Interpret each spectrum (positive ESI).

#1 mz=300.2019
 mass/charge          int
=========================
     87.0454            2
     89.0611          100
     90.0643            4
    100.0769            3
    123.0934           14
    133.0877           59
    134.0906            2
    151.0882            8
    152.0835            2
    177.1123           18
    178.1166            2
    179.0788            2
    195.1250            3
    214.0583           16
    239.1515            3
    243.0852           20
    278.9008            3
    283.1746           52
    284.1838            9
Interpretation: Fragments: 283.1746 C12H27O7+, 89.0611 C4H9O2+. Composition C12H30NO7+; not identified further. Class: Organooxygen compounds. Eluted at 93 s.

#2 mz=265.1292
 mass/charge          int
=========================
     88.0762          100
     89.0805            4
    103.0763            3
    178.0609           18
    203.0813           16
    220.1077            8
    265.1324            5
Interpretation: Fragment formulas: 220.1077 C11H14N3O2+, 203.0813 C11H11N2O2+, 178.0609 C8H8N3O2+, 88.0762 C4H10NO+. C12H17N4O3+; most likely C12H16N4O3 as [M+H]+. No structure assigned. Eluted at 109 s.
Structure candidates for C12H16N4O3 [M+H]+, most likely first: 0.10 NC(=O)Nc1cccc(NC(=O)N2CCOCC2)c1 (in silico) | 0.03 NC(=O)Nc1ccc(NC(=O)N2CCOCC2)cc1 (in silico) | 0.87 something else

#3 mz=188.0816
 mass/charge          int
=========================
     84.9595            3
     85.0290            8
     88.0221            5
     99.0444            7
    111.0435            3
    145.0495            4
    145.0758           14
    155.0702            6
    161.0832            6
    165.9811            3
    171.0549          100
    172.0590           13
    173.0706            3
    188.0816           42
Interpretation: Fragments: 171.0549 C10H7N2O+, 145.0758 C9H9N2+. C10H10N3O+; most likely C10H9N3O as [M+H]+. No structure assigned. Eluted at 36 s.

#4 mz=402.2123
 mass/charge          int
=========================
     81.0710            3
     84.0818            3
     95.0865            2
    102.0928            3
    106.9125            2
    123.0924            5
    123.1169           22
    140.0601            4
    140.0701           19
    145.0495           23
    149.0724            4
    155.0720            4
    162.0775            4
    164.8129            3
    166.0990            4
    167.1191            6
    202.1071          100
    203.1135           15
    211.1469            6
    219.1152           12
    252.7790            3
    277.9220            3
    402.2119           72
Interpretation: Peaks explained: 211.1469 C16H19+, 202.1071 C9H16NO4+, 145.0495 C6H9O4+, 140.0701 C7H10NO2+, 123.1169 C9H15+. C19H32NO8+; most likely C19H31NO8 as [M+H]+. No structure assigned. Eluted at 107 s.
Structure candidates for C19H31NO8 [M+H]+, most likely first: 0.22 CC1(C)CC(OC(=O)CCC(=O)O)CC(C)(C)N1CCOC(=O)CCC(=O)O (in silico) | 0.78 something else

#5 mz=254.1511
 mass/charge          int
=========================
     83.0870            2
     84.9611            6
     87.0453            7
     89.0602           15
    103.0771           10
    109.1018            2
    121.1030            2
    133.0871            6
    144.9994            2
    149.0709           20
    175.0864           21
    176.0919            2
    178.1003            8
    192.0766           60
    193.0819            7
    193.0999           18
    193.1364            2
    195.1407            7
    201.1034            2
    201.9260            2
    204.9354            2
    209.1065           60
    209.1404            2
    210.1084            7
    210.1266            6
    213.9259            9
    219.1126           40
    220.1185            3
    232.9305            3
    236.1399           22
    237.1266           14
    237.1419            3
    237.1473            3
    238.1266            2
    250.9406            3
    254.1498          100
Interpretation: Best ion formula, uncertain: C12H20N3O3+. Another ion of the same compound would help confirm this. Eluted at 28 s.

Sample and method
Organism: Homo sapiens
Mass spectrometer: Q Exactive
Preparation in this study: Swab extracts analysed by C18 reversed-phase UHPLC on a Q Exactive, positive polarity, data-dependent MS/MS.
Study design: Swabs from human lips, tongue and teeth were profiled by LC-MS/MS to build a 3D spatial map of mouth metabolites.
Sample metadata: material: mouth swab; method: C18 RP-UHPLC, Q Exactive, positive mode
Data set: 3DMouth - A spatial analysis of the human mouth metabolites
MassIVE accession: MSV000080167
